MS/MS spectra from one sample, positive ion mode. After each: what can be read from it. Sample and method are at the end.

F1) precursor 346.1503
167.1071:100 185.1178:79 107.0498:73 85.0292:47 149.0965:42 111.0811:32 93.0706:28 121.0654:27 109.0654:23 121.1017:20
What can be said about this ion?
Ion formula C15H24NO8+; adduct and structure open. RT = 380 s.
Peak assignments: m/z 185.1178 C10H17O3+ | m/z 167.1071 C10H15O2+ | m/z 149.0965 C10H13O+ | m/z 121.1017 C9H13+ | m/z 121.0654 C8H9O+ | m/z 111.0811 C7H11O+ | m/z 109.0654 C7H9O+ | m/z 107.0498 C7H7O+ | m/z 93.0706 C7H9+ | m/z 85.0292 C4H5O2+

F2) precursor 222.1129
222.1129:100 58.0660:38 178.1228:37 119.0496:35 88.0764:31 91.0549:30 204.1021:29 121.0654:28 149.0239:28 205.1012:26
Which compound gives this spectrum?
Ion formula C12H16NO3+; adduct and structure open. RT = 397 s.
Peak assignments: m/z 222.1129 precursor | m/z 204.1021 C12H14NO2+ (loss of H2O) | m/z 178.1228 C11H16NO+ (loss of CO2) | m/z 149.0239 C8H5O3+ (loss of C4H11N) | m/z 121.0654 C8H9O+ | m/z 119.0496 C8H7O+ | m/z 91.0549 C7H7+ | m/z 88.0764 C4H10NO+ | m/z 58.0660 C3H8N+

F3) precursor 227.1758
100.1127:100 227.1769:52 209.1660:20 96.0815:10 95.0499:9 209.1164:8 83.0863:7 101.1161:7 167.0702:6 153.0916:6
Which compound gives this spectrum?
Ion formula C12H23N2O2+; adduct and structure open. RT = 382 s.
Peak assignments: m/z 227.1769 precursor | m/z 209.1660 C12H21N2O+ (loss of H2O) | m/z 153.0916 C9H13O2+ (loss of C3H10N2) | m/z 100.1127 C6H14N+ | m/z 96.0815 C6H10N+ | m/z 95.0499 C6H7O+ | m/z 83.0863 C6H11+

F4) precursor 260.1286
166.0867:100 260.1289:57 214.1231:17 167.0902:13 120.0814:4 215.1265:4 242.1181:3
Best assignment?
C15H18NO3+; most likely C15H17NO3 as [M+H]+. No structure assigned. RT = 397 s.
Peak assignments: m/z 260.1289 precursor | m/z 214.1231 C14H16NO+ (loss of CH2O2) | m/z 166.0867 C9H12NO2+ (loss of C6H6O)

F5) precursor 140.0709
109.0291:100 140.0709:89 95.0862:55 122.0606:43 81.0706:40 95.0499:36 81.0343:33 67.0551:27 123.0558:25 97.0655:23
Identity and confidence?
Ion formula C7H10NO2+; adduct and structure open. RT = 386 s.
Peak assignments: m/z 140.0709 precursor | m/z 122.0606 C7H8NO+ (loss of H2O) | m/z 109.0291 C6H5O2+ (loss of CH5N) | m/z 97.0655 C6H9O+ (loss of HNCO) | m/z 95.0499 C6H7O+ (loss of CH3NO) | m/z 81.0706 C6H9+ (loss of CHNO2) | m/z 81.0343 C5H5O+ (loss of C2H5NO) | m/z 67.0551 C5H7+ (loss of C2H3NO2)

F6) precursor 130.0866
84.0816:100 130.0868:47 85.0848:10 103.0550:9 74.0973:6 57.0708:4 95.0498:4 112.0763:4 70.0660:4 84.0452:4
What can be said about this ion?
Ion formula C6H12NO2+; adduct and structure open. RT = 394 s.
Peak assignments: m/z 130.0868 precursor | m/z 84.0816 C5H10N+ (loss of CH2O2) | m/z 74.0973 C4H12N+ (loss of C2O2) | m/z 57.0708 C4H9+ (loss of C2H3NO2)

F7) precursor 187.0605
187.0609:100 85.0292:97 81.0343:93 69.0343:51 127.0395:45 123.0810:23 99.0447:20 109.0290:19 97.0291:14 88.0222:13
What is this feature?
Ion formula C8H11O5+; adduct and structure open. RT = 394 s.
Peak assignments: m/z 187.0609 precursor | m/z 127.0395 C6H7O3+ (loss of C2H4O2) | m/z 109.0290 C6H5O2+ (loss of C2H6O3) | m/z 99.0447 C5H7O2+ (loss of C3H4O3) | m/z 97.0291 C5H5O2+ (loss of C3H6O3) | m/z 85.0292 C4H5O2+ | m/z 81.0343 C5H5O+ | m/z 69.0343 C4H5O+

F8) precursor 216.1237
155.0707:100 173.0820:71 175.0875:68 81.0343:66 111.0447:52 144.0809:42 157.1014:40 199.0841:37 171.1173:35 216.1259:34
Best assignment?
Ion formula C10H18NO4+; adduct and structure open. RT = 373 s.
Peak assignments: m/z 216.1259 precursor | m/z 173.0820 C8H13O4+ (loss of C2H5N) | m/z 155.0707 C8H11O3+ (loss of C2H7NO) | m/z 144.0809 C10H10N+ (loss of H8O4) | m/z 111.0447 C6H7O2+ | m/z 81.0343 C5H5O+

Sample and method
Species: Cyrtopodium glutiniferum
MS platform: Q Exactive Plus
Study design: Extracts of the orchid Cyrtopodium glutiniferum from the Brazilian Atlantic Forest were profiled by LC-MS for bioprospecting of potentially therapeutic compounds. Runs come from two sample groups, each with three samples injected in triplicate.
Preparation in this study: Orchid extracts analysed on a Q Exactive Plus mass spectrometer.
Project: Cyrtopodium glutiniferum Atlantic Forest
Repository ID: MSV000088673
